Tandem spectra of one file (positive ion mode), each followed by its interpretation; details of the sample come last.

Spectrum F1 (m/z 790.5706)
125.0007, 1;
184.0732, 29 [C5H15NO4P+];
185.0811, 1;
313.2769, 1;
478.3275, 1 [C24H49NO6P+];
479.3319, 1;
496.3493, 1;
503.3237, 1;
526.3239, 1;
605.5470, 2;
649.5134, 3;
732.5591, 3;
758.5592, 12;
782.5669, 33;
790.5706, 100 [C46H81NO7P+ precursor]
Assignment: ether phosphatidylcholine; PC O-38:7; C46H80NO7P; [M+H]+. Sum composition; the individual chains are not resolved. It comes off at 6.3 min.

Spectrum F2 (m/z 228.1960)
55.0578, 10;
55.0670, 6;
57.0749, 3;
67.0556, 21;
71.0517, 4;
81.0715, 24;
83.0885, 7;
93.0699, 11 [C7H9+];
95.0867, 34 [C7H11+];
97.0701, 6;
105.0690, 4;
107.0955, 3;
109.1043, 9;
111.0813, 7 [C7H11O+];
119.0863, 9 [C9H11+];
123.1152, 10;
133.0974, 4;
133.1099, 7;
137.0992, 3;
147.1200, 3;
149.0521, 3;
149.1337, 11 [C11H17+ (loss of C2H9NO2)];
151.1420, 15;
159.0918, 10;
175.1487, 39 [C13H19+ (loss of 2 H2O + NH3)];
193.1591, 44 [C13H21O+ (loss of H2O + NH3)];
211.1719, 25;
228.1969, 100 [C13H26NO2+ precursor]
Assignment: C13H26NO2+; most likely C13H25NO2 as [M+H]+. No structure assigned. Likely class: Fatty Acyls. Estimated probability 0.94. It comes off at 3.4 min.
Chance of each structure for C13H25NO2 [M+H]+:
  13-aminotridec-8-enoic acid, NCCCCC=CCCCCCCC(=O)O (0.31)
  1-(heptan-2-ylamino)cyclopentane-1-carboxylic acid, CCCCCC(C)NC1(C(=O)O)CCCC1 (0.03)
  something else (0.66)

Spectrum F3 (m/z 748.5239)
131.0856, 2;
133.1019, 2;
184.0737, 41 [C5H15NO4P+];
185.0763, 10;
186.0777, 4;
201.1637, 3;
292.2996, 4 [C20H38N+];
305.2871, 2;
359.2585, 100 [C23H35O3+];
361.2753, 14 [C23H37O3+];
385.2723, 2;
388.2604, 9 [C20H39NO4P+];
390.2762, 64 [C20H41NO4P+];
464.3123, 3;
482.2683, 8 [C25H41NO6P+];
607.5056, 55;
730.5187, 6 [C43H73NO6P+ (loss of H2O)]
Assignment: Ion formula C43H75NO7P+; adduct and structure open. Estimated probability 1.00. It comes off at 6.5 min.

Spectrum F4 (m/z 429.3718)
57.0726, 2;
137.0967, 3 [C9H13O+];
149.0964, 6 [C10H13O+];
159.1169, 2;
163.1123, 12 [C11H15O+];
165.0916, 56 [C10H13O2+];
175.1118, 4 [C12H15O+];
177.0914, 7 [C11H13O2+];
177.1269, 2;
187.1122, 2;
189.1282, 2;
191.1073, 8 [C12H15O2+];
201.1280, 3 [C14H17O+];
205.1225, 9 [C13H17O2+];
215.1430, 2;
219.1382, 6 [C14H19O2+];
233.1550, 3 [C15H21O2+];
247.1688, 2;
261.1851, 2;
275.2007, 2;
289.2177, 2 [C19H29O2+];
303.2338, 3 [C20H31O2+];
317.2495, 2;
359.2946, 2;
373.3101, 2;
401.3416, 6 [C27H45O2+ (loss of C2H4)];
411.3623, 5 [C29H47O+ (loss of H2O)];
429.3723, 100 [C29H49O2+ precursor]
Assignment: Ion formula C29H49O2+; adduct and structure open. Likely class: Prenol lipids. Estimated probability 0.99. It comes off at 5.6 min.

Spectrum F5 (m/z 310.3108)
55.0569, 2;
57.0726, 2;
69.0709, 3 [C5H9+];
81.0718, 2;
83.0866, 3 [C6H11+];
93.0726, 1;
95.0870, 2;
97.1016, 2 [C7H13+];
100.0792, 1;
107.0847, 1 [C8H11+];
109.0992, 2;
111.1164, 2 [C8H15+];
121.1010, 2 [C9H13+];
125.0962, 2 [C8H13O+];
135.1164, 3 [C10H15+];
149.1330, 2 [C11H17+];
163.1475, 2 [C12H19+];
177.1638, 1;
184.1662, 1;
195.0379, 1;
198.1841, 1;
212.1999, 2;
219.2119, 1;
240.2309, 1;
275.2722, 11 [C20H35+ (loss of H2O + NH3)];
293.1727, 3;
293.2832, 15 [C20H37O+ (loss of NH3)];
310.3105, 100 [C20H40NO+ precursor]
Assignment: Ion formula C20H40NO+; adduct and structure open. Likely class: Fatty Acyls. Estimated probability 0.90. It comes off at 3.7 min.

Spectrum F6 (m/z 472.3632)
55.0589, 1;
57.0702, 1;
59.0663, 1;
72.0884, 1;
83.0855, 1;
85.1022, 3 [C6H13+];
89.0622, 5;
116.9654, 1;
121.0650, 8 [C8H9O+];
133.0899, 5;
165.0895, 9;
177.1102, 3;
195.0351, 9;
209.1075, 1;
209.1195, 5;
227.1295, 2;
261.2226, 4;
271.1532, 2;
305.2507, 4;
305.2604, 1;
315.1826, 57 [C16H27O6+];
391.3582, 9;
401.3389, 5;
419.3480, 4;
437.3516, 2;
440.7597, 2;
455.3354, 71 [C26H47O6+ (loss of NH3)];
472.3626, 100 [C26H50NO6+ precursor]
Assignment: C26H50NO6+; most likely C26H46O6 as [M+NH4]+. No structure assigned. Likely class: Benzene and substituted derivatives. Estimated probability 0.96. It comes off at 1.9 min.

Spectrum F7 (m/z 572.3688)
86.1022, 1;
89.0626, 5;
90.0660, 1;
104.1076, 4 [C5H14NO+];
124.9948, 1;
133.0881, 6;
134.0900, 2;
177.1125, 4;
178.1113, 1;
179.1160, 2;
184.0729, 14 [C5H15NO4P+];
222.1437, 3;
232.9829, 3;
309.1985, 1;
319.1955, 1;
329.2046, 2;
371.2267, 8;
372.2295, 18 [C19H35NO4P+];
373.2317, 22;
513.2175, 21;
513.2856, 1;
514.2256, 9;
514.2895, 4;
537.4323, 4;
554.3558, 7;
554.3845, 3;
555.4268, 5;
572.3729, 100 [C30H55NO7P+ precursor]
Assignment: LPC 22:4, C30H54NO7P, [M+H]+; lysophosphatidylcholine by its class-specific fragments. Double-bond position and branching are not determined. It comes off at 2.0 min.

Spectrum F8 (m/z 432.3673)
131.0703, 3;
238.0880, 1;
267.2662, 1;
285.2766, 1;
341.3047, 100 [C21H41O3+ (loss of C3H9NO2)];
397.3275, 2;
415.3402, 15 [C24H47O5+ (loss of NH3)];
432.3685, 16 [C24H50NO5+ precursor]
Assignment: C24H50NO5+; most likely C24H46O5 as [M+NH4]+. No structure assigned. Estimated probability 0.99. It comes off at 4.4 min.

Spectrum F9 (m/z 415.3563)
57.0727, 1;
71.0863, 1;
95.0840, 1;
123.0807, 3 [C8H11O+];
135.0789, 4;
145.0970, 1;
149.0952, 2;
151.0748, 57 [C9H11O2+];
159.0783, 2;
159.1247, 1;
161.0980, 2;
162.0676, 1;
163.0750, 1;
163.1124, 1;
165.0924, 3 [C10H13O2+];
175.0825, 1;
177.0907, 22 [C11H13O2+];
187.1110, 1;
191.1067, 22 [C12H15O2+];
205.1207, 18;
219.1383, 4 [C14H19O2+];
256.9668, 1;
261.1788, 1;
305.2424, 2;
387.3376, 2;
397.3445, 1;
398.2883, 2;
415.3560, 100 [C28H47O2+ precursor]
Assignment: Ion formula C28H47O2+; adduct and structure open. Estimated probability 0.99. It comes off at 5.1 min.
Chance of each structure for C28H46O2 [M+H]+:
  CC(C)=CCCC(C)CCCC(C)CCCC1(C)CCc2cc(O)c(C)c(C)c2O1 (0.15)
  CC(C)=CCCC(C)CCCC(C)CCCC1(C)CCc2c(C)c(O)cc(C)c2O1 (0.07)
  something else (0.78)

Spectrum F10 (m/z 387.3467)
57.0730, 4;
67.0569, 1;
69.0697, 2;
71.0885, 3;
81.0697, 4;
83.0870, 3;
85.1025, 3;
95.0866, 4 [C7H11+];
97.1026, 3;
109.1018, 3;
111.1161, 2;
123.1174, 3;
125.1340, 1;
137.1344, 2;
165.1623, 1;
277.2868, 1;
295.3006, 23 [C20H39O+ (loss of C3H8O3)];
313.3079, 6;
313.3202, 2;
369.3366, 100 [C23H45O3+ (loss of H2O)];
387.3460, 33 [C23H47O4+ precursor]
Assignment: Ion formula C23H47O4+; adduct and structure open. Likely class: Glycerolipids. Estimated probability 1.00. It comes off at 4.7 min.

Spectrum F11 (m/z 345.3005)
55.0560, 1;
57.0721, 6;
59.0642, 2;
67.0566, 3;
71.0866, 5 [C5H11+];
81.0698, 2;
83.0857, 2;
85.1017, 3;
95.0876, 5;
97.1004, 3;
109.1006, 3;
123.1174, 2;
137.1327, 2;
151.1502, 1;
181.0125, 1;
216.0299, 1;
234.0478, 2;
235.2384, 2;
253.2518, 29 [C17H33O+ (loss of C3H8O3)];
262.9856, 2;
271.2635, 7 [C17H35O2+ (loss of C3H6O2)];
283.2628, 12 [C18H35O2+ (loss of C2H6O2)];
327.2336, 2;
327.2886, 100 [C20H39O3+ (loss of H2O)];
328.0816, 14;
328.1942, 2;
345.2998, 23 [C20H41O4+ precursor]
Assignment: Ion formula C20H41O4+; adduct and structure open. Likely class: Glycerolipids. Estimated probability 1.00. It comes off at 3.2 min.

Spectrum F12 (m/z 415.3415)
57.0368, 1;
57.0737, 1;
75.0446, 1;
119.0876, 2;
131.0719, 2;
135.0810, 1;
151.0734, 1;
163.0723, 1;
205.1188, 2;
221.0789, 2;
221.0884, 1;
256.9618, 2;
267.2716, 4;
285.2770, 1;
295.1913, 2;
301.1451, 2;
303.0840, 2;
340.2192, 1;
341.3037, 100 [C21H41O3+ (loss of C3H6O2)];
354.9044, 2;
397.3296, 3;
397.3494, 1;
398.3221, 2
Assignment: Ion formula C24H47O5+; adduct and structure open. This ion alone may not settle the call. Estimated probability 0.93. It comes off at 4.5 min.

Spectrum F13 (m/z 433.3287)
57.0714, 6;
69.0772, 1;
71.0860, 19 [C5H11+];
85.1017, 11 [C6H13+];
99.1212, 1;
127.1498, 2;
141.1642, 5 [C10H21+];
149.0227, 44 [C8H5O3+];
151.0713, 6;
151.0855, 2;
155.0680, 4;
167.0367, 8;
195.0282, 2;
195.0403, 11;
238.9989, 5;
275.1543, 3;
275.1638, 7 [C17H23O3+];
289.1764, 5;
293.1716, 9;
307.1846, 6;
330.9877, 3;
345.0532, 3;
370.8782, 3;
398.3094, 1;
415.3588, 10;
416.2184, 2;
416.2620, 7;
433.3294, 100 [C27H45O4+ precursor]
Assignment: C27H45O4+; most likely C27H44O4 as [M+H]+. No structure assigned. Estimated probability 0.93. It comes off at 5.1 min.
Chance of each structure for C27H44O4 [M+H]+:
  2-O-decyl 1-O-nonyl benzene-1,2-dicarboxylate, CCCCCCCCCCOC(=O)c1ccccc1C(=O)OCCCCCCCCC (0.11)
  something else (0.89)

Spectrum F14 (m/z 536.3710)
86.0961, 1 [C5H12N+];
104.1059, 2;
161.1294, 1;
184.0732, 12 [C5H15NO4P+];
221.1560, 3;
277.2112, 2;
279.2434, 2;
280.2286, 4 [C17H30NO2+];
280.2468, 2;
281.0491, 6;
296.1985, 3 [C13H31NO4P+];
331.3007, 7;
347.2950, 4;
355.2745, 2;
361.3080, 1;
383.2953, 4;
415.1311, 1;
465.3498, 1;
465.3749, 7 [C25H54O5P+ (loss of C2HNO2)];
501.3771, 9;
501.3961, 17;
503.0882, 2;
503.1183, 1;
518.3499, 10;
518.3779, 1;
519.4026, 19;
519.4227, 4;
536.3699, 100 [C27H55NO7P+ precursor]
Assignment: Fragments are those of a lysophosphatidylcholine. Mass fits LPC 19:1, C27H54NO7P, as [M+H]+. Double-bond position and branching are not determined. It comes off at 2.3 min.

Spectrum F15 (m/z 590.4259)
71.0879, 1;
89.0614, 2;
104.1076, 1;
121.0664, 1;
133.0864, 4;
147.0786, 1;
165.0907, 2 [C10H13O2+];
177.1111, 3;
191.1059, 1;
209.1178, 1;
211.1309, 1;
221.1376, 1;
247.2047, 4;
255.1593, 1;
265.1653, 1;
273.2199, 1;
289.2556, 1;
291.2311, 9;
315.1771, 1;
317.2450, 1;
335.2589, 2;
403.2278, 1;
447.2572, 6 [C21H36N4NaO5+];
529.3706, 1;
531.2474, 6;
573.3969, 34 [C30H54N4NaO5+ (loss of NH3)];
588.5142, 1;
590.4238, 100 [C30H57N5NaO5+ precursor]
Assignment: Formula only (level 4): C30H57N5O5, [M+Na]+. It comes off at 1.4 min.

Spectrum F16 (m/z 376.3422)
57.0722, 4;
71.0875, 4;
81.0711, 2;
83.0864, 1;
85.1019, 2;
95.0863, 3;
97.1027, 2;
109.1010, 2;
123.1172, 2;
137.1329, 1;
249.2574, 2;
267.2684, 22 [C18H35O+];
285.2783, 6 [C18H37O2+ (loss of C3H9NO2)];
340.2188, 1;
341.3050, 100 [C21H41O3+ (loss of H2O + NH3)];
359.3158, 42 [C21H43O4+ (loss of NH3)];
376.3432, 4 [C21H46NO4+ precursor]
Assignment: Ion formula C21H46NO4+; adduct and structure open. Likely class: Glycerolipids. Estimated probability 1.00. It comes off at 3.6 min.

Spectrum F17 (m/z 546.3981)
71.0877, 1;
85.1025, 1;
89.0609, 4;
121.0652, 3 [C8H9O+];
133.0863, 7;
147.0809, 2;
149.0962, 1;
163.1129, 1;
165.0914, 4 [C10H13O2+];
177.1123, 4;
184.0732, 7 [C9H12O4+•];
209.1171, 3 [C12H17O3+];
221.1384, 1;
247.2051, 7 [C17H27O+];
273.2209, 1;
291.2316, 12 [C19H31O2+];
315.1798, 2;
317.2464, 1;
335.2578, 4;
359.2046, 1;
403.2325, 14 [C20H35O8+];
441.3250, 1;
485.3470, 1;
528.3419, 1;
529.3728, 56 [C29H53O8+ (loss of NH3)];
544.6537, 1;
546.3971, 100 [C29H56NO8+ precursor]
Assignment: C29H56NO8+; most likely C29H52O8 as [M+NH4]+. No structure assigned. Likely class: Benzene and substituted derivatives. Estimated probability 0.99. It comes off at 1.5 min.
Chance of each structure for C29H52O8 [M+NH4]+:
  CCCCCCC(C)(C)c1ccc(OCCOCCOCCOCCOCCOCCOCCO)cc1 (0.31)
  CCCCCCCCCc1ccc(OCCOCCOCCOCCOCCOCCOCCO)cc1 (0.15)
  CCC(C)CCC(CC)c1ccc(OCCOCCOCCOCCOCCOCCOCCO)cc1 (0.05)
  CC(C)CCCCCCc1ccc(OCCOCCOCCOCCOCCOCCOCCO)cc1 (0.04)
  something else (0.45)

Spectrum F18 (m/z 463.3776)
59.0648, 3;
111.0792, 2;
137.0615, 5;
139.0756, 7 [C8H11O2+];
167.0726, 9;
177.0917, 19 [C11H13O2+];
179.0707, 5 [C10H11O3+];
189.1241, 3;
193.0856, 2;
203.1104, 3;
249.1879, 7;
277.1762, 2;
319.2238, 4;
342.0240, 4;
361.2760, 4 [C23H37O3+];
381.2963, 3;
381.3156, 3;
381.3638, 2;
385.3416, 3;
399.3658, 19 [C28H47O+ (loss of CH2O2 + H2O)];
403.3553, 30 [C27H47O2+ (loss of C2H4O2)];
409.3345, 2;
417.3724, 34 [C28H49O2+ (loss of CH2O2)];
427.3569, 20 [C29H47O2+ (loss of 2 H2O)];
430.0844, 5;
445.3671, 79 [C29H49O3+ (loss of H2O)];
446.1226, 3;
463.3779, 100 [C29H51O4+ precursor]
Assignment: C29H51O4+; most likely C29H50O4 as [M+H]+. No structure assigned. Estimated probability 0.85. It comes off at 3.5 min.
Chance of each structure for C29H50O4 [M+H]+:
  CC1=C(C)C(=O)C2(CCC(C)(O)CCCC(C)CCCC(C)CCCC(C)C)OC2(C)C1=O (0.12)
  Alpha-Tocospiro A, CC(=O)C1(O)C(C)=C(C)C(=O)C12CCC(C)(CCCC(C)CCCC(C)CCCC(C)C)O2 (0.11)
  CC1=C(CCC(C)(O)CCCC(C)CCCC(C)CCCC(C)C)C(=O)C2(C)OC2(C)C1=O (0.11)
  CC(=O)C12OC(C)(CCCC(C)CCCC(C)CCCC(C)C)CCC1(O)C(=O)C(C)=C2C (0.05)
  CC1=C2CCC(C)(CCCC(C)CCCC(C)CCCC(C)C)OC23OC3(C)C(C)(O)C1=O (0.03)
  something else (0.58)

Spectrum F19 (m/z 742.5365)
184.0740, 46 [C5H15NO4P+];
601.5176, 100 [C39H69O4+];
731.6104, 2
Assignment: Ion formula C41H77NO8P+; adduct and structure open. Likely class: Glycerophospholipids. Estimated probability 0.94. It comes off at 6.6 min.

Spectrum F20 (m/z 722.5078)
131.0850, 1;
145.1017, 1;
159.1174, 1;
184.0732, 2 [C5H15NO4P+];
201.1630, 1;
266.2834, 2 [C18H36N+];
267.2111, 1;
279.2686, 2 [C19H35O+];
328.2649, 1;
359.2574, 37 [C23H35O3+];
361.2752, 1;
364.2606, 22 [C18H39NO4P+];
438.2921, 1;
482.2647, 3 [C25H41NO6P+];
581.4899, 13;
704.5026, 2 [C41H71NO6P+ (loss of H2O)];
722.5101, 100 [C41H73NO7P+ precursor]
Assignment: C41H73NO7P+; most likely C41H72NO7P as [M+H]+. No structure assigned. Likely class: Glycerophospholipids. Estimated probability 1.00. It comes off at 6.4 min.

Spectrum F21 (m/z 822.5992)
184.0733, 19 [C5H15NO4P+];
550.3336, 1;
764.5548, 27;
806.5670, 4 [C46H81NO8P+ (loss of CH4)];
819.9942, 1;
822.5992, 100 [C47H85NO8P+ precursor]
Assignment: The ion is best explained as C47H85NO8P+. It comes off at 6.2 min.

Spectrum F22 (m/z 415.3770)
57.0737, 7;
71.0898, 2;
81.0730, 2;
83.0853, 2;
85.1036, 3;
95.0834, 4;
95.0930, 3;
111.1167, 2;
119.0850, 3;
123.1150, 2;
125.1284, 7;
148.8860, 3;
151.0725, 2;
165.1635, 3;
221.0870, 5;
234.9765, 1;
249.2603, 3;
251.2596, 4;
305.3121, 1;
305.3330, 5;
323.3320, 30 [C22H43O+ (loss of C3H8O3)];
341.3453, 9;
355.7513, 1;
364.7594, 20;
373.7540, 5;
397.3658, 100 [C25H49O3+ (loss of H2O)];
415.3713, 45
Assignment: Ion formula C25H51O4+; adduct and structure open. This ion alone may not settle the call. Estimated probability 0.96. It comes off at 5.6 min.

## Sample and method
Organism or sample type: Homo sapiens
Study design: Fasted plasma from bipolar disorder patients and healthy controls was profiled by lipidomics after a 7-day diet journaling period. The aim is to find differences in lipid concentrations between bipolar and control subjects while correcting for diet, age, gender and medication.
Method: positive mode QTOF
Material: fasted plasma
Clinical group: healthy control
Data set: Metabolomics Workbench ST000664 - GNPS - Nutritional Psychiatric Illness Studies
